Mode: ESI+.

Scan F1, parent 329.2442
{"peaks": [[84.0816, 33, "C5H10N+"], [126.0919, 100, "C7H12NO+"], [143.1182, 6, "C7H15N2O+"], [189.1238, 43, "C8H17N2O3+"], [311.2333, 5, "C17H31N2O3+"], [329.2443, 4, "C17H33N2O4+ precursor"]]}
Interpretation: Likely formula C17H32N2O4 ([M+H]+, ion C17H33N2O4+). Class: Carboxylic acids and derivatives. (p = 1.00). Observed at 12.4 min.

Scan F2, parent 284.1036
{"peaks": [[167.0609, 7, "C11H7N2+"], [185.0715, 58, "C11H9N2O+"], [213.0665, 58, "C12H9N2O2+"], [238.0981, 100, "C14H12N3O+"], [284.1035, 60, "C15H14N3O3+ precursor"]]}
Interpretation: Likely formula C15H13N3O3 ([M+H]+, ion C15H14N3O3+). (p = 1.00). Observed at 12.4 min.
Ranked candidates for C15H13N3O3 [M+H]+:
- 2-(9H-pyrido[3,4-b]indole-3-carbonylamino)propanoic acid, CC(NC(=O)c1cc2c(cn1)[nH]c1ccccc12)C(=O)O (0.29)
- CC(NC(=O)c1nccc2c1[nH]c1ccccc12)C(=O)O (in silico) (0.15)
- other (0.56)

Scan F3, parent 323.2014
{"peaks": [[67.0552, 11, "C5H7+"], [79.0551, 23, "C6H7+"], [81.0707, 11, "C6H9+"], [91.0551, 22, "C7H7+"], [93.0706, 9, "C7H9+"], [95.0864, 10, "C7H11+"], [105.0705, 23, "C8H9+"], [117.0705, 28, "C9H9+"], [119.0500, 8, "C8H7O+"], [119.0862, 9, "C9H11+"], [129.0704, 24, "C10H9+"], [131.0861, 20, "C10H11+"], [133.0654, 7, "C9H9O+"], [133.1018, 7, "C10H13+"], [143.0861, 20, "C11H11+"], [145.1016, 20, "C11H13+"], [155.0861, 25, "C12H11+"], [157.1017, 23, "C12H13+"], [167.0861, 6, "C13H11+"], [169.1020, 24, "C13H13+"], [170.1094, 8, "C13H14+•"], [171.1174, 30, "C13H15+"], [181.1015, 11, "C14H13+"], [183.1174, 38, "C14H15+"], [193.1016, 8, "C15H13+"], [195.1174, 18, "C15H15+"], [197.1333, 10, "C15H17+"], [207.1175, 11, "C16H15+"], [209.1329, 10, "C16H17+"], [211.1485, 23, "C16H19+"], [212.1568, 41, "C16H20+•"], [221.1332, 19, "C17H17+"], [237.1638, 11, "C18H21+"], [277.1952, 8, "C21H25+"], [305.1913, 10, "C22H25O+"], [323.2010, 100, "C22H27O2+ precursor"]]}
Interpretation: The ion is C22H27O2+. (p = 1.00). Observed at 12.4 min.

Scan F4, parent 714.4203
{"peaks": [[70.0661, 51, "C4H8N+"], [72.0816, 8, "C4H10N+"], [98.0610, 4, "C5H8NO+"], [115.0872, 6, "C5H11N2O+"], [120.0814, 19, "C8H10N+"], [143.0824, 15, "C6H11N2O2+"], [195.1137, 8, "C10H15N2O2+"], [197.1851, 4], [217.1343, 22, "C13H17N2O+"], [227.8120, 4], [242.1513, 6, "C11H20N3O3+"], [245.1288, 15, "C14H17N2O2+"], [279.1707, 5, "C15H23N2O3+"], [360.1928, 6, "C19H26N3O4+"], [376.2234, 7], [414.6537, 4], [473.2773, 100, "C25H37N4O5+"]]}
Interpretation: Likely formula C36H55N7O8 ([M+H]+, ion C36H56N7O8+). (p = 0.97). Observed at 12.4 min.

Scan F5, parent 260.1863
{"peaks": [[56.0504, 10, "C3H6N+"], [74.0609, 34, "C3H8NO+"], [81.0707, 20, "C6H9+"], [102.0556, 43, "C4H8NO2+"], [120.0661, 100, "C4H10NO3+"], [123.1173, 23, "C9H15+"]]}
Interpretation: The ion is C13H26NO4+. Class: Carboxylic acids and derivatives. (p = 1.00). Observed at 12.5 min.

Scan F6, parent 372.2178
{"peaks": [[70.0660, 7, "C4H8N+"], [73.0476, 7], [91.0580, 8], [95.0498, 5, "C6H7O+"], [105.0704, 5, "C8H9+"], [108.0814, 6, "C7H10N+"], [109.0653, 5, "C7H9O+"], [119.0860, 8, "C9H11+"], [121.1018, 6, "C9H13+"], [136.1125, 19, "C9H14N+"], [145.1015, 14, "C11H13+"], [163.1122, 17, "C11H15O+"], [164.1073, 17, "C10H14NO+"], [173.0966, 9, "C12H13O+"], [175.1081, 4], [182.1182, 100, "C10H16NO2+"], [191.1071, 31, "C12H15O2+"], [241.1591, 5, "C17H21O+"], [285.0092, 4], [286.0108, 8], [356.0708, 6], [372.2180, 9, "C22H30NO4+ precursor"]]}
Interpretation: The ion is C22H30NO4+. (p = 0.95). Observed at 12.5 min.

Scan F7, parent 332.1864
{"peaks": [[84.0451, 5, "C4H6NO+"], [91.0549, 9, "C7H7+"], [94.0659, 4, "C6H8N+"], [105.0706, 22, "C8H9+"], [108.0815, 5, "C7H10N+"], [109.0655, 4, "C7H9O+"], [119.0861, 9, "C9H11+"], [123.0812, 7, "C8H11O+"], [136.1125, 24, "C9H14N+"], [150.0919, 5, "C9H12NO+"], [151.0760, 8, "C9H11O2+"], [164.1076, 23, "C10H14NO+"], [165.0916, 6, "C10H13O2+"], [182.1182, 100, "C10H16NO2+"], [240.2699, 5], [314.1756, 4, "C19H24NO3+"], [332.1860, 9, "C19H26NO4+ precursor"]]}
Interpretation: The ion is C19H26NO4+. (p = 1.00). Observed at 12.5 min.

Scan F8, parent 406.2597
{"peaks": [[56.0504, 8, "C3H6N+"], [67.0552, 5, "C5H7+"], [70.0660, 24, "C4H8N+"], [74.0609, 39, "C3H8NO+"], [79.0548, 5, "C6H7+"], [86.0971, 5, "C5H12N+"], [93.0706, 18, "C7H9+"], [95.0862, 24, "C7H11+"], [102.0557, 39, "C4H8NO2+"], [105.0705, 8, "C8H9+"], [107.0862, 9, "C8H11+"], [119.0860, 9, "C9H11+"], [120.0661, 100, "C4H10NO3+"], [121.1019, 6, "C9H13+"], [131.0861, 19, "C10H11+"], [133.1018, 19, "C10H13+"], [135.1173, 5, "C10H15+"], [137.0962, 5, "C9H13O+"], [145.1018, 25, "C11H13+"], [149.0964, 8, "C10H13O+"], [157.1017, 7, "C12H13+"], [159.1171, 7, "C12H15+"], [163.1124, 9, "C11H15O+"], [166.1112, 5], [185.1335, 6, "C14H17+"], [191.1074, 5, "C12H15O2+"], [195.1186, 6], [199.1128, 6, "C14H15O+"], [199.1494, 7, "C15H19+"], [209.1331, 6, "C16H17+"], [227.1805, 23, "C17H23+"], [241.1957, 6, "C18H25+"], [251.1804, 10], [269.1915, 40, "C19H25O+"], [373.1518, 6], [388.2490, 28, "C23H34NO4+"]]}
Interpretation: The ion is C23H36NO5+. (p = 0.92). Observed at 12.5 min.

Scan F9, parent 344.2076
{"peaks": [[57.0708, 7, "C4H9+"], [71.0500, 7, "C4H7O+"], [81.0707, 6, "C6H9+"], [84.0452, 5, "C4H6NO+"], [95.0862, 6, "C7H11+"], [102.0557, 7, "C4H8NO2+"], [109.1017, 5, "C8H13+"], [130.0503, 12, "C5H8NO3+"], [148.0609, 16, "C5H10NO4+"], [161.1329, 10, "C12H17+"], [169.1592, 100, "C11H21O+"], [179.1436, 5, "C12H19O+"], [197.1542, 56, "C12H21O2+"], [213.1282, 7, "C15H17O+"]]}
Interpretation: Likely formula C17H29NO6 ([M+H]+, ion C17H30NO6+). Class: Carboxylic acids and derivatives. (p = 0.99). Observed at 12.5 min.
Ranked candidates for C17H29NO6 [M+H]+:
- CCCCCCCC(=O)CCCC(=O)NC(CCC(=O)O)C(=O)O (in silico) (0.23)
- other (0.77)

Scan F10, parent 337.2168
{"peaks": [[67.0553, 4, "C5H7+"], [79.0551, 6, "C6H7+"], [81.0708, 6, "C6H9+"], [91.0551, 5, "C7H7+"], [93.0706, 4, "C7H9+"], [95.0861, 7, "C7H11+"], [97.0293, 4, "C5H5O2+"], [105.0706, 7, "C8H9+"], [117.0707, 5, "C9H9+"], [119.0862, 8, "C9H11+"], [129.0704, 7, "C10H9+"], [131.0861, 8, "C10H11+"], [133.1015, 6, "C10H13+"], [143.0860, 16, "C11H11+"], [144.0442, 4], [145.1018, 5, "C11H13+"], [155.0857, 6, "C12H11+"], [157.1017, 7, "C12H13+"], [169.1017, 13, "C13H13+"], [171.1173, 7, "C13H15+"], [181.1011, 7, "C14H13+"], [183.1175, 16, "C14H15+"], [185.1332, 6, "C14H17+"], [195.1174, 6, "C15H15+"], [197.1331, 7, "C15H17+"], [211.1482, 4, "C16H19+"], [221.1333, 5, "C17H17+"], [223.1480, 4, "C17H19+"], [225.1645, 5, "C17H21+"], [226.1722, 7, "C17H22+•"], [251.1803, 4, "C19H23+"], [291.2111, 15, "C22H27+"], [299.0313, 3], [301.1957, 13, "C23H25+"], [319.2059, 17, "C23H27O+"], [337.2168, 100, "C23H29O2+ precursor"]]}
Interpretation: The ion is C23H29O2+. (p = 1.00). Observed at 12.6 min.

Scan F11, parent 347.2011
{"peaks": [[67.0551, 7, "C5H7+"], [79.0550, 10, "C6H7+"], [81.0706, 8, "C6H9+"], [91.0551, 12, "C7H7+"], [93.0706, 8, "C7H9+"], [95.0864, 8, "C7H11+"], [105.0706, 12, "C8H9+"], [117.0705, 7, "C9H9+"], [129.0704, 10, "C10H9+"], [131.0859, 8, "C10H11+"], [141.0703, 6, "C11H9+"], [143.0861, 8, "C11H11+"], [155.0858, 8, "C12H11+"], [157.1018, 9, "C12H13+"], [167.0861, 11, "C13H11+"], [169.1017, 9, "C13H13+"], [171.1175, 6, "C13H15+"], [179.0861, 14, "C14H11+"], [181.1018, 11, "C14H13+"], [183.1177, 7, "C14H15+"], [193.1018, 13, "C15H13+"], [195.1173, 7, "C15H15+"], [205.1017, 7, "C16H13+"], [207.1176, 15, "C16H15+"], [219.1176, 9, "C17H15+"], [221.1330, 14, "C17H17+"], [223.1487, 7, "C17H19+"], [233.1326, 8, "C18H17+"], [235.1489, 15, "C18H19+"], [236.1566, 20, "C18H20+•"], [245.1330, 6, "C19H17+"], [261.1643, 6, "C20H21+"], [301.1958, 9, "C23H25+"], [319.2073, 7, "C23H27O+"], [329.1907, 15, "C24H25O+"], [347.2015, 100, "C24H27O2+ precursor"]]}
Interpretation: The ion is C24H27O2+. (p = 0.98). Observed at 12.6 min.

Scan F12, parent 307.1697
{"peaks": [[67.0551, 5, "C5H7+"], [79.0551, 15, "C6H7+"], [81.0706, 12, "C6H9+"], [91.0549, 5, "C7H7+"], [105.0705, 16, "C8H9+"], [117.0703, 12, "C9H9+"], [121.0291, 6, "C7H5O2+"], [129.0704, 16, "C10H9+"], [131.0862, 6, "C10H11+"], [143.0860, 10, "C11H11+"], [153.0703, 4, "C12H9+"], [155.0859, 88, "C12H11+"], [156.0938, 5], [157.1016, 25, "C12H13+"], [167.0861, 19, "C13H11+"], [168.0937, 4], [169.1014, 20, "C13H13+"], [171.1175, 4, "C13H15+"], [179.0862, 15, "C14H11+"], [181.1020, 22, "C14H13+"], [182.1182, 5], [183.1176, 5, "C14H15+"], [193.1019, 6, "C15H13+"], [195.1172, 21, "C15H15+"], [196.1252, 53, "C15H16+•"], [205.1018, 6, "C16H13+"], [207.1173, 5, "C16H15+"], [209.1334, 5, "C16H17+"], [219.1175, 6, "C17H15+"], [221.1327, 24, "C17H17+"], [222.1407, 14, "C17H18+•"], [261.1644, 21, "C20H21+"], [276.0291, 4], [279.1755, 4, "C20H23O+"], [289.1591, 14, "C21H21O+"], [307.1702, 100, "C21H23O2+ precursor"]]}
Interpretation: The ion is C21H23O2+. (p = 1.00). Observed at 12.6 min.

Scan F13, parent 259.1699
{"peaks": [[81.0706, 6, "C6H9+"], [93.0705, 5, "C7H9+"], [95.0862, 5, "C7H11+"], [105.0705, 8, "C8H9+"], [107.0861, 8, "C8H11+"], [119.0862, 7, "C9H11+"], [121.1016, 4, "C9H13+"], [131.0862, 6, "C10H11+"], [143.0860, 14, "C11H11+"], [145.1016, 19, "C11H13+"], [157.1017, 23, "C12H13+"], [159.1174, 14, "C12H15+"], [171.1174, 9, "C13H15+"], [197.1332, 12, "C15H17+"], [199.1488, 83, "C15H19+"], [203.1077, 7, "C13H15O2+"], [213.1644, 15, "C16H21+"], [217.1230, 4, "C14H17O2+"], [223.1487, 5, "C17H19+"], [241.1593, 14, "C17H21O+"], [259.1700, 100, "C17H23O2+ precursor"]]}
Interpretation: The ion is C17H23O2+. (p = 1.00). Observed at 12.6 min.

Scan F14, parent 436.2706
{"peaks": [[67.0552, 12, "C5H7+"], [70.0660, 12], [79.0550, 13, "C6H7+"], [81.0707, 15, "C6H9+"], [91.0551, 24, "C7H7+"], [93.0707, 36, "C7H9+"], [95.0497, 5, "C6H7O+"], [95.0861, 13, "C7H11+"], [105.0705, 22, "C8H9+"], [107.0498, 13, "C7H7O+"], [117.0704, 15, "C9H9+"], [119.0863, 13, "C9H11+"], [121.0654, 77, "C8H9O+"], [123.0810, 5, "C8H11O+"], [129.0705, 13, "C10H9+"], [131.0860, 25, "C10H11+"], [133.0653, 6, "C9H9O+"], [133.1019, 5, "C10H13+"], [143.0859, 12, "C11H11+"], [145.1014, 7, "C11H13+"], [147.0807, 4, "C10H11O+"], [149.0965, 5, "C10H13O+"], [157.1016, 12, "C12H13+"], [159.0809, 13, "C11H11O+"], [159.1168, 4, "C12H15+"], [164.1075, 4, "C10H14NO+"], [169.1018, 13, "C13H13+"], [171.0812, 5, "C12H11O+"], [182.1186, 10, "C10H16NO2+"], [183.1173, 7, "C14H15+"], [213.0895, 5], [213.1283, 5, "C15H17O+"], [365.1904, 6], [365.2120, 100, "C24H29O3+"], [383.2210, 22], [390.0907, 5]]}
Interpretation: Likely formula C24H34O6 ([M+NH4]+, ion C24H38NO6+). (p = 0.93). Observed at 12.6 min.

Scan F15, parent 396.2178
{"peaks": [[70.0660, 18, "C4H8N+"], [79.0552, 8, "C6H7+"], [81.0707, 23, "C6H9+"], [93.0705, 21, "C7H9+"], [95.0499, 27, "C6H7O+"], [95.0862, 11, "C7H11+"], [105.0708, 21, "C8H9+"], [110.0606, 9, "C6H8NO+"], [119.0861, 27, "C9H11+"], [120.0662, 22, "C4H10NO3+"], [121.0652, 9, "C8H9O+"], [122.0607, 32, "C7H8NO+"], [131.0859, 12, "C10H11+"], [135.0811, 8, "C9H11O+"], [136.1125, 32, "C9H14N+"], [143.0861, 9, "C11H11+"], [145.0654, 9, "C10H9O+"], [145.1015, 37, "C11H13+"], [157.1016, 24, "C12H13+"], [159.1171, 32, "C12H15+"], [161.0970, 7, "C11H13O+"], [162.0918, 24, "C10H12NO+"], [164.1076, 22, "C10H14NO+"], [169.1015, 41, "C13H13+"], [173.0966, 33, "C12H13O+"], [180.1025, 8, "C10H14NO2+"], [182.1183, 100, "C10H16NO2+"], [187.1125, 88, "C13H15O+"], [188.1080, 10, "C12H14NO+"], [200.1077, 8, "C13H14NO+"], [215.1074, 24, "C14H15O2+"], [234.1130, 8, "C13H16NO3+"], [314.1777, 7], [350.2113, 21], [378.2084, 34, "C24H28NO3+"], [396.2178, 72, "C24H30NO4+ precursor"]]}
Interpretation: The ion is C24H30NO4+. (p = 0.99). Observed at 12.6 min.

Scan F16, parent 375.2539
{"peaks": [[67.0551, 11, "C5H7+"], [79.0550, 11, "C6H7+"], [81.0707, 20, "C6H9+"], [93.0706, 18, "C7H9+"], [95.0862, 31, "C7H11+"], [105.0705, 35, "C8H9+"], [107.0862, 25, "C8H11+"], [109.1017, 22, "C8H13+"], [113.0238, 14], [119.0861, 39, "C9H11+"], [121.1018, 24, "C9H13+"], [123.0446, 11, "C7H7O2+"], [131.0859, 12, "C10H11+"], [133.1017, 34, "C10H13+"], [135.1173, 14, "C10H15+"], [145.1016, 37, "C11H13+"], [147.1172, 100, "C11H15+"], [157.1017, 17, "C12H13+"], [159.1173, 43, "C12H15+"], [161.1329, 61, "C12H17+"], [171.1175, 9, "C13H15+"], [173.1333, 15, "C13H17+"], [183.1172, 10, "C14H15+"], [185.1329, 16, "C14H17+"], [187.1486, 11, "C14H19+"], [197.1329, 11, "C15H17+"], [199.1488, 16, "C15H19+"], [213.1643, 22], [227.1800, 12], [229.1958, 42], [253.1953, 12], [255.2116, 11, "C19H27+"], [271.2061, 9], [339.2328, 25, "C23H31O2+"], [357.2430, 24, "C23H33O3+"], [375.2538, 75, "C23H35O4+ precursor"]]}
Interpretation: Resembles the [M+H]+ spectrum of Bufalin (CC12CCC(O)CC1CCC1C2CCC2(C)C(c3ccc(=O)oc3)CCC12O, m/z 387.2530); the precursor differs by -C. Formula C23H34O4, [M+H]+. The formula is firmer than the structure. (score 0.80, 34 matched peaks). Observed at 12.6 min.

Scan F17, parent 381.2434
{"peaks": [[55.0551, 27, "C4H7+"], [57.0344, 34, "C3H5O+"], [67.0552, 30, "C5H7+"], [69.0708, 16, "C5H9+"], [79.0551, 46, "C6H7+"], [81.0707, 46, "C6H9+"], [83.0863, 57, "C6H11+"], [91.0550, 36, "C7H7+"], [93.0707, 34, "C7H9+"], [95.0863, 57, "C7H11+"], [105.0706, 47, "C8H9+"], [107.0498, 17, "C7H7O+"], [117.0703, 31, "C9H9+"], [119.0862, 26, "C9H11+"], [129.0704, 64, "C10H9+"], [131.0860, 35, "C10H11+"], [143.0859, 44, "C11H11+"], [145.0654, 34, "C10H9O+"], [147.0805, 15, "C10H11O+"], [155.0858, 17, "C12H11+"], [157.1017, 44, "C12H13+"], [167.0861, 43, "C13H11+"], [169.1020, 52, "C13H13+"], [171.0811, 15, "C12H11O+"], [171.1174, 31, "C13H15+"], [181.1015, 50, "C14H13+"], [183.1176, 32, "C14H15+"], [193.1023, 29, "C15H13+"], [195.1173, 54, "C15H15+"], [197.1332, 16, "C15H17+"], [209.1328, 32, "C16H17+"], [211.1491, 16, "C16H19+"], [237.1279, 37, "C17H17O+"], [321.2215, 17, "C23H29O+"], [363.2331, 75, "C25H31O2+"], [381.2439, 100, "C25H33O3+ precursor"]]}
Interpretation: The ion is C25H33O3+. (p = 0.98). Observed at 12.7 min.

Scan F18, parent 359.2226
{"peaks": [[52.0388, 9], [53.0347, 9], [55.0188, 13, "C3H3O+"], [67.0552, 13, "C5H7+"], [79.0550, 19, "C6H7+"], [81.0707, 46, "C6H9+"], [91.0551, 18, "C7H7+"], [93.0705, 16, "C7H9+"], [95.0863, 100, "C7H11+"], [97.0658, 12, "C6H9O+"], [99.0813, 12, "C6H11O+"], [102.9323, 10], [105.0705, 50, "C8H9+"], [107.0500, 11, "C7H7O+"], [112.1190, 10], [119.0862, 25, "C9H11+"], [123.0811, 25, "C8H11O+"], [129.0704, 22, "C10H9+"], [131.0858, 21, "C10H11+"], [143.0861, 15, "C11H11+"], [145.1019, 22, "C11H13+"], [150.9775, 11], [157.1022, 21, "C12H13+"], [159.0809, 18, "C11H11O+"], [171.1173, 17, "C13H15+"], [173.0960, 11, "C12H13O+"], [173.1332, 16, "C13H17+"], [181.1019, 12, "C14H13+"], [184.9722, 11], [185.0966, 24, "C13H13O+"], [187.1488, 24, "C14H19+"], [203.1075, 19, "C13H15O2+"], [219.1383, 16, "C14H19O2+"], [229.1602, 16, "C16H21O+"], [341.2116, 22, "C22H29O3+"]]}
Interpretation: The ion is C22H31O4+. (p = 1.00). Observed at 12.7 min.
Ranked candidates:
- Canrenoic acid, CC12CCC(=O)C=C1C=CC1C2CCC2(C)C1CCC2(O)CCC(=O)O as [M+H]+ (0.14)
- 17-hydroxy-E4-neuroprostane, CCC=CCC(O)C=CC1C(O)CC(=O)C1CC=CCC=CCCC(=O)O as [M+H-H2O]+ (0.03)
- other (0.83)

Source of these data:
Species: Bacillus amyloliquefaciens
Mass spectrometer: Q Exactive
Preparation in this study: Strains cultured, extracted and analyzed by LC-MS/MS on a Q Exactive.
Sample: strain: GZYCT-4
Project: Tiny Earth JGI strains Batch 1
Tags: Tiny Earth, JGI, Antibiotic Discovery
